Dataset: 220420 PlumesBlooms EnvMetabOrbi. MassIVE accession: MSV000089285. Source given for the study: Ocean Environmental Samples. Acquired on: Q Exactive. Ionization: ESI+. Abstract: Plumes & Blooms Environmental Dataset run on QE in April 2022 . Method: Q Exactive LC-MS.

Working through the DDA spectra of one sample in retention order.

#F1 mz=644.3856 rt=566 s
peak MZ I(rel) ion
1 303.253 256 C17H35O4+
2 285.243 1000 C17H33O3+
3 259.170 107 C17H23O2+
4 211.206 149 C14H27O+
5 184.074 74
6 145.050 78 C6H9O4+
7 131.070 170 C6H11O3+
8 109.101 116 C8H13+
9 102.055 230
10 97.029 63 C5H5O2+
11 95.086 144 C7H11+
12 95.049 61 C6H7O+
13 85.029 85 C4H5O2+
14 81.070 92 C6H9+
Which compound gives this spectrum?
Ion formula C29H58NO14+; adduct and structure open. Estimated probability 0.99.

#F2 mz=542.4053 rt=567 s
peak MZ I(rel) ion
1 475.342 477 C29H47O5+ loss of CH9NO2
2 457.332 487 C29H45O4+ loss of CH11NO3
3 439.321 407 C29H43O3+ loss of CH13NO4
4 182.154 340 C11H20NO+
5 161.133 398 C12H17+
6 147.117 431 C11H15+
7 145.101 337 C11H13+
8 131.086 341 C10H11+
9 123.117 1000 C9H15+
10 121.101 612 C9H13+
11 109.065 419 C7H9O+
12 95.086 337 C7H11+
13 87.044 531 C4H7O2+
14 81.070 861 C6H9+
What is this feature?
Ion formula C30H56NO7+; adduct and structure open. Estimated probability 0.99.

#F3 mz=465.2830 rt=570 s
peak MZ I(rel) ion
1 465.283 1000 C24H42NaO7+ precursor
2 447.273 315 C24H40NaO6+ loss of H2O
3 321.204 109 C17H30NaO4+ loss of C7H12O3
4 321.168 53 C16H26NaO5+ loss of C8H16O2
5 303.194 56 C17H28NaO3+ loss of C7H14O4
6 301.272 165
7 145.101 35 C11H13+
8 133.101 41 C10H13+
9 119.086 37 C9H11+
10 109.065 35 C7H9O+
11 107.086 47 C8H11+
12 95.086 39 C7H11+
13 93.070 51 C7H9+
14 81.070 45 C6H9+
What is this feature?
Likely formula C24H42O7 ([M+Na]+, ion C24H42NaO7+). Estimated probability 0.93.

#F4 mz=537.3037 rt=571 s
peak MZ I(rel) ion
1 537.304 1000 C27H46NaO9+ precursor
2 519.294 505 C27H44NaO8+ loss of H2O
3 447.273 34 C24H40NaO6+ loss of C3H6O3
4 429.262 101 C24H38NaO5+ loss of C3H8O4
5 393.189 49 C19H30NaO7+ loss of C8H16O2
6 385.271 25 C23H38NaO3+ loss of C4H8O6
7 321.204 64 C17H30NaO4+
8 309.131 32 C14H22NaO6+
9 303.193 78 C17H28NaO3+
10 259.167 23 C15H24NaO2+
What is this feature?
Likely formula C27H46O9 ([M+Na]+, ion C27H46NaO9+). Estimated probability 0.97.

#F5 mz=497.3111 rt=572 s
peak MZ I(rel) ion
1 193.159 148 C13H21O+
2 159.117 134 C12H15+
3 155.070 129 C8H11O3+
4 145.101 141 C11H13+
5 135.080 158 C9H11O+
6 123.117 127 C9H15+
7 121.101 151 C9H13+
8 109.101 1000 C8H13+
9 109.065 154 C7H9O+
10 107.086 231 C8H11+
11 95.086 141 C7H11+
12 95.049 222 C6H7O+
13 93.070 188 C7H9+
14 81.070 173 C6H9+
Which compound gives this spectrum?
Ion formula C27H45O8+; adduct and structure open. Estimated probability 0.98.

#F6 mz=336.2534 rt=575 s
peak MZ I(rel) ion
1 336.254 1000 C20H34NO3+ precursor
2 319.227 549 C20H31O3+ loss of NH3
3 319.190 145
4 304.227 273 C19H30NO2+ loss of CH4O
5 301.216 608 C20H29O2+ loss of H2O + NH3
6 301.180 132
7 283.206 179 C20H27O+ loss of 2 H2O + NH3
8 277.216 224 C18H29O2+ loss of C2H5NO
9 245.190 112 C17H25O+ loss of C3H9NO2
10 233.190 139 C16H25O+ loss of C4H9NO2
11 227.180 212 C17H23+ loss of C3H11NO3
12 140.107 118
13 135.117 113 C10H15+
14 121.101 153 C9H13+
Annotation?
Ion formula C20H34NO3+; adduct and structure open. Estimated probability 1.00.

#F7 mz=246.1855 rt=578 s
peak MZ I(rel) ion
1 246.185 326 C16H24NO+ precursor
2 229.159 237 C16H21O+ loss of NH3
3 211.148 123 C16H19+ loss of H2O + NH3
4 201.164 90 C15H21+ loss of CH3NO
5 196.125 44
6 187.148 42 C14H19+ loss of C2H5NO
7 169.101 75 C13H13+ loss of C3H11NO
8 145.101 116 C11H13+ loss of C5H11NO
9 131.086 60 C10H11+ loss of C6H13NO
10 119.086 470 C9H11+ loss of C7H13NO
11 109.101 222 C8H13+ loss of C8H11NO
12 105.070 1000 C8H9+ loss of C8H15NO
13 95.086 114 C7H11+ loss of C9H13NO
Identity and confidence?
Ion formula C16H24NO+; adduct and structure open. Estimated probability 1.00.

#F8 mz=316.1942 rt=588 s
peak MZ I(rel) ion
1 316.196 49 C16H30NO3S+ precursor
2 270.189 134 C15H28NOS+ loss of CH2O2
3 253.143 70
4 232.137 584 C11H22NO2S+ loss of C5H8O
5 215.110 1000 C11H19O2S+ loss of C5H11NO
6 186.131 267 C10H20NS+ loss of C6H10O3
7 169.105 950 C10H17S+ loss of C6H13NO3
8 157.105 56 C9H17S+ loss of C7H13NO3
9 135.117 109 C10H15+ loss of C6H15NO3S
10 127.058 83 C7H11S+ loss of C9H19NO3
11 113.042 48 C6H9S+
12 102.091 48 C5H12NO+
13 95.086 44 C7H11+
14 93.070 45 C7H9+
Best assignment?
Likely formula C16H29NO3S ([M+H]+, ion C16H30NO3S+). Estimated probability 0.94.

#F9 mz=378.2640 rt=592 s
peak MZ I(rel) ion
1 361.081 395
2 157.101 130 C12H13+
3 145.101 171 C11H13+
4 137.096 1000 C9H13O+
5 133.101 157 C10H13+
6 131.086 172 C10H11+
7 119.086 148 C9H11+
8 109.101 197 C8H13+
9 107.086 149 C8H11+
10 105.070 141 C8H9+
11 95.086 164 C7H11+
12 93.070 145 C7H9+
13 91.054 148 C7H7+
14 81.070 165 C6H9+
Annotation?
Likely formula C22H32O4 ([M+NH4]+, ion C22H36NO4+). Estimated probability 1.00.
Structure candidates for C22H32O4 [M+NH4]+, most likely first: Iloprost, CC#CCC(C)C(O)C=CC1C(O)CC2CC(=CCCCC(=O)O)CC21 (45%); not listed (55%)

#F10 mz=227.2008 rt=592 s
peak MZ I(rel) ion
1 227.201 1000 C14H27O2+ precursor
2 191.179 120 C14H23+ loss of 2 H2O
3 149.133 129 C11H17+ loss of C3H10O2
4 135.117 233
5 121.101 159 C9H13+ loss of C5H14O2
6 109.101 411 C8H13+ loss of C6H14O2
7 109.065 117 C7H9O+ loss of C7H18O
8 107.086 155 C8H11+ loss of C6H16O2
9 105.070 109 C8H9+ loss of C6H18O2
10 95.086 540 C7H11+ loss of C7H16O2
11 93.070 228 C7H9+ loss of C7H18O2
12 91.054 113 C7H7+ loss of C7H20O2
13 83.086 111 C6H11+ loss of C8H16O2
14 81.070 299 C6H9+ loss of C8H18O2
Best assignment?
Likely formula C14H26O2 ([M+H]+, ion C14H27O2+). Estimated probability 0.91.
Structure candidates for C14H26O2 [M+H]+, most likely first: 14-hydroxytetradec-9-en-2-one, CC(=O)CCCCCCC=CCCCCO (12%); not listed (88%)

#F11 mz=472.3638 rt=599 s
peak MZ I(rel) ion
1 472.365 807 C26H50NO6+ precursor
2 454.354 363 C26H48NO5+ loss of H2O
3 236.150 1000 C10H22NO5+
4 145.101 122 C11H13+
5 144.102 136 C7H14NO2+
6 133.101 136 C10H13+
7 121.101 150 C9H13+
8 119.086 165 C9H11+
9 109.101 161 C8H13+
10 107.086 201 C8H11+
11 105.070 135 C8H9+
12 95.086 184 C7H11+
13 93.070 141 C7H9+
14 81.070 226 C6H9+
Best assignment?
lyso-DGTS or lyso-DGTA betaine lipid; LDGTS 16:1; C26H49NO6; [M+H]+. Double-bond position and branching are not determined.

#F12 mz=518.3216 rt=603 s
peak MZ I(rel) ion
1 518.320 166 C24H50NNaO7P+ precursor
2 459.248 550 C21H41NaO7P+ loss of C3H9N
3 313.274 81 C19H37O3+
4 146.982 135 C2H5NaO4P+
5 104.107 1000 C5H14NO+
6 86.097 120 C5H12N+
Which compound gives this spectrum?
Lipid LPC 16:0 (C24H50NO7P, [M+Na]+), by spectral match.

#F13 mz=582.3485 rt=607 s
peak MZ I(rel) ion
1 443.264 72
2 383.243 185
3 369.228 117
4 243.087 815 C11H15O6+
5 184.074 283 C9H12O4+•
6 183.175 281 C12H23O+
7 127.039 665 C6H7O3+
8 109.101 222 C8H13+
9 109.029 1000 C6H5O2+
10 97.028 79 C5H5O2+
11 95.086 244 C7H11+
12 83.086 81 C6H11+
13 81.070 79 C6H9+
14 81.034 312 C5H5O+
What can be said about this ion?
Likely formula C27H48O12 ([M+NH4]+, ion C27H52NO12+). Estimated probability 0.97.

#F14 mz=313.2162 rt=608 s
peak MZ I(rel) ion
1 313.217 299 C21H29O2+ precursor
2 295.206 110 C21H27O+ loss of H2O
3 203.143 1000 C14H19O+ loss of C7H10O
4 197.133 64 C15H17+ loss of C6H12O2
5 185.133 236 C14H17+ loss of C7H12O2
6 175.148 111 C13H19+ loss of C8H10O2
7 172.170 376
8 145.101 64 C11H13+ loss of C10H16O2
9 142.159 320
10 107.086 64 C8H11+
11 105.070 62 C8H9+
12 98.984 376
13 95.086 68 C7H11+
14 81.070 69 C6H9+
Annotation?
Ion formula C21H29O2+; adduct and structure open. Estimated probability 0.99.

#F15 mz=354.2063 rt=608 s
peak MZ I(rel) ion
1 354.207 1000 C22H28NO3+ precursor
2 336.326 230
3 336.196 462 C22H26NO2+ loss of H2O
4 308.201 106 C21H26NO+ loss of CH2O2
5 290.190 51 C21H24N+ loss of CH2O2 + H2O
6 266.118 57 C17H16NO2+ loss of C5H12O
7 133.101 48 C10H13+
8 121.101 47 C9H13+
9 119.086 70 C9H11+
10 109.101 66 C8H13+
11 107.086 47 C8H11+
12 95.086 77 C7H11+
13 93.070 46 C7H9+
14 81.070 70 C6H9+
Identity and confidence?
Ion formula C22H28NO3+; adduct and structure open. Estimated probability 1.00.

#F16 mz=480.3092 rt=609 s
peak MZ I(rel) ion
1 480.303 605
2 339.290 1000 C21H39O3+ loss of C2H8NO4P
3 145.102 113 C11H13+
4 133.101 149 C10H13+
5 121.101 136 C9H13+
6 119.085 121 C9H11+
7 113.060 183 C6H9O2+
8 109.101 193 C8H13+
9 107.086 164 C8H11+
10 105.070 126 C8H9+
11 95.086 173 C7H11+
12 93.070 147 C7H9+
13 83.086 105 C6H11+
14 81.070 179 C6H9+
Best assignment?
Fragments are those of a lysophosphatidylethanolamine. Mass fits LPE 18:1, C23H46NO7P, as [M+H]+. Double-bond position and branching are not determined.

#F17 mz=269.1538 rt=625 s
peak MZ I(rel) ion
1 269.154 1000 C18H21O2+ precursor
2 227.144 141 C16H19O+ loss of C2H2O
3 191.179 70
4 149.133 81 C11H17+ loss of C7H4O2
5 137.133 110 C10H17+ loss of C8H4O2
6 135.117 68 C10H15+ loss of C8H6O2
7 123.117 220 C9H15+ loss of C9H6O2
8 121.101 89 C9H13+ loss of C9H8O2
9 109.101 292 C8H13+ loss of C10H8O2
10 107.085 74 C8H11+ loss of C10H10O2
11 95.086 129 C7H11+ loss of C11H10O2
12 85.029 62 C4H5O2+ loss of C14H16
13 83.086 76 C6H11+ loss of C12H10O2
14 81.070 83 C6H9+ loss of C12H12O2
Annotation?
Ion formula C18H21O2+; adduct and structure open. Estimated probability 0.99.

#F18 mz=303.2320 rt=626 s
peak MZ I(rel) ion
1 303.232 1000 C20H31O2+ precursor
2 285.222 287 C20H29O+ loss of H2O
3 271.170 185
4 149.096 307 C10H13O+ loss of C10H18O
5 123.081 209 C8H11O+ loss of C12H20O
6 121.101 208 C9H13+ loss of C11H18O2
7 119.086 181 C9H11+ loss of C11H20O2
8 109.101 226 C8H13+ loss of C12H18O2
9 107.086 182 C8H11+ loss of C12H20O2
10 97.065 402 C6H9O+
11 95.086 219 C7H11+
12 93.070 218 C7H9+
13 85.065 310 C5H9O+
14 81.070 272 C6H9+
Which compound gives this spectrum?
Ion formula C20H31O2+; adduct and structure open. Estimated probability 1.00.

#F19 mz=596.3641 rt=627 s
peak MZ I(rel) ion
1 457.279 66
2 397.259 294
3 229.071 807 C10H13O6+
4 211.206 219 C14H27O+
5 169.050 110 C8H9O4+
6 127.039 666 C6H7O3+
7 109.101 112 C8H13+
8 109.029 1000 C6H5O2+
9 97.101 64 C7H13+
10 97.028 84 C5H5O2+
11 95.086 184 C7H11+
12 85.101 63 C6H13+
13 81.070 98 C6H9+
14 81.034 499 C5H5O+
Best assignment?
Likely formula C28H50O12 ([M+NH4]+, ion C28H54NO12+). Estimated probability 0.99.
Structure candidates for C28H50O12 [M+NH4]+, most likely first: Ustilipid F3, CCCCCCCCCCCCCC(=O)OC1C(OC(C)=O)C(CO)OC(OCC(O)C(O)CO)C1OC(C)=O (7%); CCCCCCCCCCCCCC(=O)OC1C(O)C(COC(C)=O)OC(OCC(O)C(O)CO)C1OC(C)=O (in silico) (3%); not listed (90%)

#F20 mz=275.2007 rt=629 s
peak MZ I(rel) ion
1 275.200 363 C18H27O2+ precursor
2 257.190 65 C18H25O+ loss of H2O
3 217.159 561 C15H21O+ loss of C3H6O
4 199.149 68 C15H19+ loss of C3H8O2
5 161.096 62 C11H13O+ loss of C7H14O
6 147.117 418 C11H15+ loss of C7H12O2
7 133.101 48 C10H13+ loss of C8H14O2
8 123.117 369 C9H15+ loss of C9H12O2
9 121.101 850 C9H13+ loss of C9H14O2
10 119.086 69 C9H11+ loss of C9H16O2
11 105.070 81 C8H9+ loss of C10H18O2
12 99.044 1000 C5H7O2+ loss of C13H20
13 95.086 156 C7H11+ loss of C11H16O2
14 81.070 70 C6H9+ loss of C12H18O2
What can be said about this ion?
Ion formula C18H27O2+; adduct and structure open. Estimated probability 1.00.

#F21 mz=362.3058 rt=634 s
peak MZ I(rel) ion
1 362.309 410 C23H40NO2+ precursor
2 271.243 997 C20H31+ loss of C3H9NO2
3 248.201 517 C16H26NO+ loss of C7H14O
4 215.180 486 C16H23+ loss of C7H17NO2
5 189.164 1000 C14H21+ loss of C9H19NO2
6 161.133 389 C12H17+
7 159.117 407 C12H15+
8 147.117 428 C11H15+
9 133.101 641 C10H13+
10 119.086 611 C9H11+
11 109.101 492 C8H13+
12 107.086 446 C8H11+
13 95.086 592 C7H11+
14 93.070 389 C7H9+
Annotation?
The ion is best explained as C23H40NO2+.

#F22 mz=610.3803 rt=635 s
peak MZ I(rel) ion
1 471.294 71
2 411.275 186
3 397.259 85
4 243.087 867 C11H15O6+
5 211.206 266 C14H27O+
6 127.039 692 C6H7O3+
7 123.117 88 C9H15+
8 109.101 130 C8H13+
9 109.029 1000 C6H5O2+
10 97.101 69 C7H13+
11 97.029 101 C5H5O2+
12 95.086 212 C7H11+
13 81.070 141 C6H9+
14 81.034 330 C5H5O+
Annotation?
Likely formula C29H52O12 ([M+NH4]+, ion C29H56NO12+). Estimated probability 0.94.

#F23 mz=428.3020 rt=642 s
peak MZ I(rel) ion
1 400.363 267
2 299.149 226 C15H23O6+ loss of C8H19N
3 213.167 291
4 212.165 241 C12H22NO2+
5 171.117 145 C13H15+
6 165.091 173 C10H13O2+
7 133.101 147 C10H13+
8 121.065 230 C8H9O+
9 119.086 151 C9H11+
10 117.055 1000 C5H9O3+
11 109.101 227 C8H13+
12 95.085 259 C7H11+
13 93.070 185 C7H9+
14 81.070 170 C6H9+
Best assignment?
Ion formula C23H42NO6+; adduct and structure open. Estimated probability 1.00.

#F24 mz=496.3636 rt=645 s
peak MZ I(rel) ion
1 433.296 696 C26H41O5+ loss of C2H9NO
2 273.222 79 C19H29O+
3 175.148 92 C13H19+
4 143.071 1000 C7H11O3+
5 135.117 125 C10H15+
6 133.101 89 C10H13+
7 125.060 143 C7H9O2+
8 121.101 70 C9H13+
9 109.101 85 C8H13+
10 97.065 127 C6H9O+
11 95.086 119 C7H11+
12 89.060 127
13 83.049 145 C5H7O+
14 81.070 75 C6H9+
Best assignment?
Likely formula C28H46O6 ([M+NH4]+, ion C28H50NO6+). Estimated probability 0.96.

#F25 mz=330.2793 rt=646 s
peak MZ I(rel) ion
1 330.280 1000 C22H36NO+ precursor
2 271.243 581 C20H31+ loss of C2H5NO
3 251.181 307
4 248.201 544 C16H26NO+ loss of C6H10
5 215.179 282 C16H23+ loss of C6H13NO
6 189.164 955 C14H21+ loss of C8H15NO
7 147.117 256 C11H15+ loss of C11H21NO
8 135.117 444 C10H15+ loss of C12H21NO
9 133.101 257 C10H13+ loss of C12H23NO
10 119.086 280 C9H11+
11 109.101 467 C8H13+
12 107.086 372 C8H11+
13 95.086 267 C7H11+
14 93.070 402 C7H9+
Identity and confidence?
Ion formula C22H36NO+; adduct and structure open. Estimated probability 0.99.

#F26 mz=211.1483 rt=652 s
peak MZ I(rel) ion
1 211.148 1000 C16H19+ precursor
2 196.125 759 C15H16+•
3 195.117 100 C15H15+ loss of CH4
4 183.117 145 C14H15+ loss of C2H4
5 181.101 783 C14H13+ loss of C2H6
6 169.101 343 C13H13+ loss of C3H6
7 156.094 72
8 155.086 327 C12H11+ loss of C4H8
9 143.086 97 C11H11+ loss of C5H8
10 141.070 181 C11H9+ loss of C5H10
11 129.070 70 C10H9+ loss of C6H10
12 119.086 161 C9H11+ loss of C7H8
13 105.070 152 C8H9+ loss of C8H10
14 91.054 67 C7H7+ loss of C9H12
Best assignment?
Ion formula C16H19+; adduct and structure open. Estimated probability 0.99.

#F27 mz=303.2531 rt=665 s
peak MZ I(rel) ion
1 135.065 265 C5H11O4+ loss of C12H24
2 117.055 1000 C5H9O3+ loss of C12H26O
3 103.039 475 C4H7O3+
Annotation?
Likely formula C17H34O4 ([M+H]+, ion C17H35O4+). Estimated probability 0.98.

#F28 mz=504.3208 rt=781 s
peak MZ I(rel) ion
1 458.154 63
2 440.156 319
3 435.151 103
4 422.146 63
5 417.140 133
6 407.337 1000 C22H47O6+ loss of H3NO3S
7 397.112 73
8 257.248 74 C16H33O2+
9 239.149 256 C10H23O6+
10 195.123 53 C8H19O5+
11 177.113 105 C8H17O4+
12 133.086 526 C6H13O3+
13 89.060 898 C4H9O2+
14 85.101 143 C6H13+
Best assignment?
Likely formula C22H46O9S ([M+NH4]+, ion C22H50NO9S+). Class: Organic sulfuric acids and derivatives. Estimated probability 0.96.
Structure candidates for C22H46O9S [M+NH4]+, most likely first: C12-alkyl-5-ethoxy-sulfate, CCCCCCCCCCCCOCCOCCOCCOCCOCCOS(=O)(=O)O (27%); not listed (73%)

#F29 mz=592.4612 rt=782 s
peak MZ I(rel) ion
1 574.451 246 C32H64NO5S+ loss of H2O
2 556.441 144 C32H62NO4S+ loss of 2 H2O
3 495.392 94
4 352.252 722 C17H38NO4S+
5 338.238 60
6 334.242 1000 C17H36NO3S+
7 320.227 73
8 252.269 107 C17H34N+
9 133.086 110
10 124.007 419 C2H6NO3S+
11 109.101 105 C8H13+
12 95.086 120 C7H11+
13 89.060 188
14 81.070 78 C6H9+
What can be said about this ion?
Likely formula C32H65NO6S ([M+H]+, ion C32H66NO6S+). Estimated probability 0.93.
Structure candidates for C32H65NO6S [M+H]+, most likely first: CC(C)CCCCCCCCCCCC(O)C(CS(=O)(=O)O)NC(=O)C(O)CCCCCCCCCCC(C)C (23%); CCCCCCCCCCCCCCC(O)C(CS(=O)(=O)O)NC(=O)C(O)CCCCCCCCCCCCC (3%); not listed (74%)
